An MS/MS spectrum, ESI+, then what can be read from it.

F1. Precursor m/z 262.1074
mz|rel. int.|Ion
131.073|3|
146.097|7|C10H12N+
160.076|8|C10H10NO+
174.091|71|C11H12NO+
188.071|100|C11H10NO2+
202.086|56|C12H12NO2+
202.108|3|
218.776|7|
230.081|24|C13H12NO3+
Result: Ion C14H16NO4+, likely [M+H]+ of C14H15NO4; structure open. Observed at 6.5 min.

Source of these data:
Organism or sample type: Tolypothrix tenuis SAG 94.79
Acquired on: Q Exactive HF
Setting: shaking flask culture
Material: culture supernatant
Extract: solid phase extraction
Study: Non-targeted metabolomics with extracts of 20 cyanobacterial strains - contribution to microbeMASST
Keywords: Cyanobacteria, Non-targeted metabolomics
